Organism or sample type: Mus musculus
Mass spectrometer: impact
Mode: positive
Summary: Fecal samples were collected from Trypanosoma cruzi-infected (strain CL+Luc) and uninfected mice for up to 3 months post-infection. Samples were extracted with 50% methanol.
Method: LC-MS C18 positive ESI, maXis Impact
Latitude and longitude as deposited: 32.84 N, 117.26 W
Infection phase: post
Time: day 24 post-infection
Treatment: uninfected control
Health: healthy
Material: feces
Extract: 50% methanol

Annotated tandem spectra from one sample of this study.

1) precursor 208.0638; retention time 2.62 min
116.054,11.1 "C5H10NS+ (loss of C2H4O4)";
134.064,17.2 "C5H12NOS+ (loss of C2H2O3)";
144.048,22.8 "C6H10NOS+ (loss of CH2O2 + H2O)";
148.043,7.1 "C5H10NO2S+ (loss of C2H4O2)";
162.059,100.0 "C6H12NO2S+ (loss of CH2O2)";
163.062,6.7;
174.989,2.5
Result: Ion C7H14NO4S+, likely [M+H]+ of C7H13NO4S; structure open.

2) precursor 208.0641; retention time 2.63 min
92.054,2.3;
116.054,12.4 "C5H10NS+ (loss of C2H4O4)";
134.064,17.6 "C5H12NOS+ (loss of C2H2O3)";
144.048,24.7 "C6H10NOS+ (loss of CH2O2 + H2O)";
148.043,7.7 "C5H10NO2S+ (loss of C2H4O2)";
162.059,100.0 "C6H12NO2S+ (loss of CH2O2)";
163.062,6.4
Result: Ion C7H14NO4S+, likely [M+H]+ of C7H13NO4S; structure open.

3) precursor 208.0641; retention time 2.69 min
92.054,2.4;
116.054,14.4 "C5H10NS+ (loss of C2H4O4)";
134.064,18.0 "C5H12NOS+ (loss of C2H2O3)";
144.049,26.6 "C6H10NOS+ (loss of CH2O2 + H2O)";
148.043,8.6 "C5H10NO2S+ (loss of C2H4O2)";
162.059,100.0 "C6H12NO2S+ (loss of CH2O2)";
163.062,7.1
Result: Ion C7H14NO4S+, likely [M+H]+ of C7H13NO4S; structure open. Class: Carboxylic acids and derivatives.

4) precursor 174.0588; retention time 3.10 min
91.058,5.3 "C4H11S+ (loss of C3HNO2)";
104.053,8.2 "C4H10NS+ (loss of C3H2O2)";
117.061,3.1;
118.068,8.3 "C5H12NS+ (loss of C2O2)";
128.054,100.0 "C6H10NS+ (loss of CH2O2)";
129.051,13.7;
132.049,35.2 "C5H10NOS+ (loss of C2H2O)";
133.051,3.6;
146.065,79.9 "C6H12NOS+ (loss of CO)";
147.062,3.2
Result: Ion formula probably C7H12NO2S+.
Possible structures for C7H13NO3S [M+H-H2O]+ (probability): N-acetyl-dl-methionine, CSCCC(NC(C)=O)C(=O)O 21%; none of these 79%

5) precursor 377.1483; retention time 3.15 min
86.101,2.9;
120.085,5.6;
172.091,16.8;
198.070,3.3;
200.086,6.6;
216.080,11.7;
243.091,100.0;
244.094,14.4;
359.139,4.6 "C17H19N4O5+ (loss of H2O)";
377.148,38.3 "precursor"
Result: Level 3: C17H20N4O6 | [M+H]+ | Riboflavin or isomer | Cc1cc2nc3c(=O)[nH]c(=O)nc-3n(CC(O)C(O)C(O)CO)c2cc1C

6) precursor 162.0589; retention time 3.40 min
89.044,22.9 "C4H9S+ (loss of C2H3NO2)";
116.054,62.0 "C5H10NS+ (loss of CH2O2)";
117.060,5.8;
118.069,6.7 "C5H12NS+ (loss of CO2)";
120.048,8.5 "C4H10NOS+ (loss of C2H2O)";
130.069,11.2;
134.064,6.5 "C5H12NOS+ (loss of CO)";
143.077,17.0;
144.049,25.6 "C6H10NOS+ (loss of H2O)";
162.059,100.0 "precursor"
Result: Ion formula C6H12NO2S+; adduct and structure open.

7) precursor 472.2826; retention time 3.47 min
137.064,22.8;
205.137,16.0;
206.121,88.3;
235.148,17.5;
236.132,100.0;
237.135,16.7;
277.195,14.9;
307.206,16.7;
455.257,15.9 "C26H35N2O5+ (loss of NH3)";
472.283,62.2 "precursor"
Result: Ion C26H38N3O5+, likely [M+H]+ of C26H37N3O5; structure open.
Possible structures for C26H37N3O5 [M+H]+ (probability): COc1cc(CCC(=O)NCCCN(CCCCN)C(=O)CCc2ccc(O)cc2)ccc1O (in silico) 12%; COc1cc(CCC(=O)N(CCCCN)CCCNC(=O)CCc2ccc(O)cc2)ccc1O (in silico) 5%; none of these 83%

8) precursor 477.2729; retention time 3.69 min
86.101,8.0;
116.075,31.8;
120.085,42.7;
142.126,4.9;
187.148,100.0 "C14H19+";
188.151,11.9;
215.143,31.0;
216.146,4.1;
263.143,28.8 "C14H19N2O3+";
264.146,5.9
Result: Ion C24H37N4O6+, likely [M+H]+ of C24H36N4O6; structure open.
Possible structures for C24H36N4O6 [M+H]+ (probability): CCC(C)C(NC(=O)C(N)C(C)O)C(=O)NC(Cc1ccccc1)C(=O)N1CCCC1C(=O)O (in silico) 13%; CC(C)CC(NC(=O)C(N)C(C)O)C(=O)NC(Cc1ccccc1)C(=O)N1CCCC1C(=O)O (in silico) 8%; none of these 79%

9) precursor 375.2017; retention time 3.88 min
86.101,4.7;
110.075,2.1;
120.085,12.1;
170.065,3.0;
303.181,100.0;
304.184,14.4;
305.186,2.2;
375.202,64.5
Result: Ion C16H32NaO8+, likely [M+Na]+ of C16H32O8; structure open. Class: Carboxylic acids and derivatives.
Possible structures for C16H32O8 [M+Na]+ (probability): CCCOCCOCCOCCOCCOCCOCCC(=O)O 10%; CC(C)OCCOCCOCCOCCOCCOCCC(=O)O 8%; none of these 82%

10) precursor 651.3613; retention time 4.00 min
264.126,65.5 "C14H18NO4+";
282.137,47.8 "C14H20NO5+";
311.179,47.5;
339.173,39.1 "C20H23N2O3+";
341.189,67.7 "C20H25N2O3+";
359.200,100.0 "C20H27N2O4+";
369.184,51.6 "C21H25N2O4+";
377.210,40.3 "C20H29N2O5+";
387.194,73.5 "C21H27N2O5+";
482.266,40.0
Result: Ion C32H51N4O10+, likely [M+H]+ of C32H50N4O10; structure open. Class: Carboxylic acids and derivatives.
Possible structures for C32H50N4O10 [M+H]+ (probability): CC(C)CC(NC(=O)C(Cc1ccccc1)NCC(=O)C(O)C(O)C(O)CO)C(=O)NC(CC(C)C)C(=O)N1CCCC1C(=O)O (in silico) 18%; none of these 82%

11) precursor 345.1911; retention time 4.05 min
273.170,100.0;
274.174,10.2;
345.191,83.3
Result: Ion C15H30NaO7+, likely [M+Na]+ of C15H30O7; structure open.
Possible structures for C15H30O7 [M+Na]+ (probability): CC(O)COC(C)COC(C)COC(C)COCCC(=O)O 22%; CC(O)COC(C)COC(C)COC(C)COC(C)C(=O)O (in silico) 12%; CCCCOCCOCCOCCOCCOCCC(=O)O 7%; none of these 59%

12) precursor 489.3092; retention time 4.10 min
86.101,35.2;
116.075,23.8;
120.085,59.9;
121.088,4.6;
229.158,23.3;
233.168,100.0 "C14H21N2O+";
234.171,18.3;
261.163,41.8;
262.166,7.7;
487.350,4.3
Result: Ion C26H41N4O5+, likely [M+H]+ of C26H40N4O5; structure open.

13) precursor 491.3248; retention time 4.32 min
86.100,79.9;
120.085,79.2;
166.091,26.4;
184.078,51.7 "C12H10NO+";
185.168,100.0 "C10H21N2O+";
199.183,22.3 "C11H23N2O+";
213.164,77.4 "C16H21+";
233.167,43.1 "C14H21N2O+";
279.172,40.1 "C15H23N2O3+";
345.146,37.8
Result: Ion C26H43N4O5+, likely [M+H]+ of C26H42N4O5; structure open.

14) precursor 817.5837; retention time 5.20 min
159.121,5.6;
319.245,3.0;
337.255,13.7 "C24H33O+";
338.258,4.0;
355.266,100.0 "C24H35O2+";
356.268,25.5;
373.276,71.8 "C24H37O3+";
374.280,19.4;
391.287,22.6 "C24H39O4+";
392.290,6.4
Result: Ion formula probably C48H81O10+.
Possible structures for C24H40O5 [2M+H]+ (probability): cholic acid, CC(CCC(=O)O)C1CCC2C3C(O)CC4CC(O)CCC4(C)C3CC(O)C12C 30%; none of these 70%

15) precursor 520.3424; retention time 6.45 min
86.101,4.6;
104.111,17.8;
125.003,5.7;
184.077,100.0 "C12H10NO+";
185.081,5.7;
431.249,2.9;
449.258,5.2;
467.271,3.6;
502.333,4.0 "C26H49NO6P+ (loss of H2O)";
520.341,20.9 "precursor"
Result: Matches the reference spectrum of LPC 18:2: C26H50NO7P, ion [M+H]+.

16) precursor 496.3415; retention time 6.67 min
86.101,5.3;
104.111,23.1;
125.004,8.3;
184.077,100.0 "C12H10NO+";
185.079,5.3;
258.115,2.2;
313.273,2.6 "C19H37O3+ (loss of C5H14NO4P)";
478.329,3.4 "C24H49NO6P+ (loss of H2O)";
494.297,2.1;
496.342,19.8 "precursor"
Result: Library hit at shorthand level: LPC 16:0 | C24H51NO7P | [M]+. Branching and the place of the chain on the backbone are not determined.

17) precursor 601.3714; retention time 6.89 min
163.004,8.6;
165.095,9.9;
199.025,94.7 "C8H7O6+";
200.025,6.7;
217.035,51.3 "C8H9O7+";
369.351,6.8;
425.340,100.0 "C27H46NaO2+ (loss of C6H8O6)";
426.345,38.8;
599.372,25.0;
601.371,71.4 "precursor"
Result: Ion formula C33H54NaO8+; adduct and structure open. This ion alone may not settle the call.
